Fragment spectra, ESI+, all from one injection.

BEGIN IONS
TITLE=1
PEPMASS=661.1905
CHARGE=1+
147.0439 100 C9H7O2+
177.0545 86 C10H9O3+
145.0283 46 C9H5O2+
119.0493 28 C8H7O+
117.0337 21 C8H5O+
91.0547 13 C7H7+
89.0391 8 C7H5+
331.0806 7 C17H15O7+
109.0286 7 C6H5O2+
149.0597 7 C9H9O2+
END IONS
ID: The ion is C35H33O13+. CE 27.5.

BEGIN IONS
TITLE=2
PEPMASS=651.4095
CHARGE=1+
67.0550 100 C5H7+
81.0341 72 C5H5O+
81.0705 63 C6H9+
109.1015 57 C8H13+
95.0860 44 C7H11+
93.0704 38 C7H9+
83.0497 35 C5H7O+
79.0549 33 C6H7+
55.0551 31 C4H7+
229.1432 28 C12H21O4+
91.0547 27 C7H7+
69.0342 26 C4H5O+
107.0859 24 C8H11+
97.1016 23 C7H13+
97.0288 23 C5H5O2+
227.1274 22 C12H19O4+
633.3996 22 C36H57O9+ loss of H2O
337.2735 22 C21H37O3+
125.0961 22 C8H13O+
651.4078 21 precursor
119.0857 19 C9H11+
189.1120 19 C9H17O4+
129.0547 18 C6H9O3+
173.1171 18 C9H17O3+
105.0702 17 C8H9+
121.1013 17 C9H13+
83.0860 16 C6H11+
131.0856 15 C10H11+
END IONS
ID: The ion is C36H59O10+. CE 27.5.

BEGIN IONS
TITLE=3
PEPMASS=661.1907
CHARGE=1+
147.0439 100 C9H7O2+
177.0544 81 C10H9O3+
145.0282 44 C9H5O2+
119.0492 26 C8H7O+
117.0336 18 C8H5O+
91.0547 13 C7H7+
89.0390 7 C7H5+
149.0596 6 C9H9O2+
END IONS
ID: The ion is C35H33O13+. CE 27.5.

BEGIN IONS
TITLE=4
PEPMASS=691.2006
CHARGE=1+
177.0544 100 C10H9O3+
145.0282 51 C9H5O2+
117.0336 22 C8H5O+
149.0596 8 C9H9O2+
89.0390 8 C7H5+
END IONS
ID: The ion is C36H35O14+. CE 27.5.

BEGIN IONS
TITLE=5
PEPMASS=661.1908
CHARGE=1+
147.0439 100 C9H7O2+
177.0545 69 C10H9O3+
145.0283 38 C9H5O2+
119.0492 27 C8H7O+
117.0337 16 C8H5O+
91.0547 12 C7H7+
89.0390 6 C7H5+
149.0595 5 C9H9O2+
END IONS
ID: The ion is C35H33O13+. CE 27.5.

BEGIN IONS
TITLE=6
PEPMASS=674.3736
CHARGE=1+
477.2846 100 C27H41O7+
67.0550 20 C5H7+
81.0705 20 C6H9+
459.2742 19
495.2951 17 C27H43O8+
93.0703 17 C7H9+
283.1538 17 C15H23O5+
269.1746 16 C15H25O4+
79.0548 15 C6H7+
81.0341 13 C5H5O+
91.0547 11 C7H7+
107.0858 11 C8H11+
55.0551 10 C4H7+
267.1589 10 C15H23O4+
105.0703 9 C8H9+
163.1116 8 C11H15O+
83.0861 8 C6H11+
83.0498 7 C5H7O+
227.1274 7 C12H19O4+
135.1169 7 C10H15+
145.1011 7 C11H13+
69.0706 6 C5H9+
95.0497 6 C6H7O+
95.0859 6 C7H11+
131.0853 6 C10H11+
119.0856 5 C9H11+
478.2892 5
97.1017 5 C7H13+
END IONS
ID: Ion C33H56NO13+, likely [M+NH4]+ of C33H52O13; structure open. CE 27.5.

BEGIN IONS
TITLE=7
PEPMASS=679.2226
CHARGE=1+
311.0545 100 C17H11O6+
341.0652 46 C18H13O7+
517.1701 26 C26H29O11+
365.0652 23 C20H13O7+
679.2222 22 precursor
425.0862 20 C22H17O9+
443.0969 18 C22H19O10+
407.0756 17
605.1493 16 C28H29O15+ loss of C4H10O
499.1598 14 C26H27O10+
337.0702 11 C19H13O6+
351.0862 10 C20H15O6+
299.0543 8 C16H11O6+
195.0287 8 C9H7O5+
397.1270 8 C22H21O7+
137.0231 7 C7H5O3+
661.2126 7 C32H37O15+ loss of H2O
587.1384 6
177.0544 5 C10H9O3+
312.0610 5
203.0338 5 C11H7O4+
395.0759 5 C21H15O8+
135.0440 5 C8H7O2+
313.0697 4
323.0547 4 C18H11O6+
END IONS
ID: Ion C32H39O16+, likely [M+H]+ of C32H38O16; structure open. Class: Flavonoids. CE 27.5.

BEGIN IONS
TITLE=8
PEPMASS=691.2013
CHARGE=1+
177.0544 100 C10H9O3+
145.0283 52 C9H5O2+
117.0336 22 C8H5O+
89.0390 8 C7H5+
149.0596 8 C9H9O2+
END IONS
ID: The ion is C36H35O14+. CE 27.5.

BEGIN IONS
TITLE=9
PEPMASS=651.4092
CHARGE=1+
67.0550 100 C5H7+
81.0704 71 C6H9+
109.1015 58 C8H13+
81.0341 53 C5H5O+
95.0859 46 C7H11+
79.0548 38 C6H7+
93.0703 36 C7H9+
55.0550 35 C4H7+
69.0342 30 C4H5O+
83.0497 26 C5H7O+
91.0547 25 C7H7+
173.1171 24 C9H17O3+
107.0859 23 C8H11+
105.0701 23 C8H9+
83.0859 21 C6H11+
229.1432 20 C12H21O4+
121.1013 20 C9H13+
97.0287 19 C5H5O2+
119.0857 18 C9H11+
633.3973 18
651.4138 17 precursor
131.0852 17 C10H11+
337.2732 15 C21H37O3+
227.1270 14 C12H19O4+
129.0544 14 C6H9O3+
189.1120 14 C9H17O4+
69.0707 13 C5H9+
97.1015 13 C7H13+
END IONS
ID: The ion is C36H59O10+. CE 27.5.

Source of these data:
Organism listed for the study: Cyperus rotundus
Mass spectrometer: Q Exactive
Title: Reference metabolome of Cyperus rotundus, several tissues, redundant spectra removed
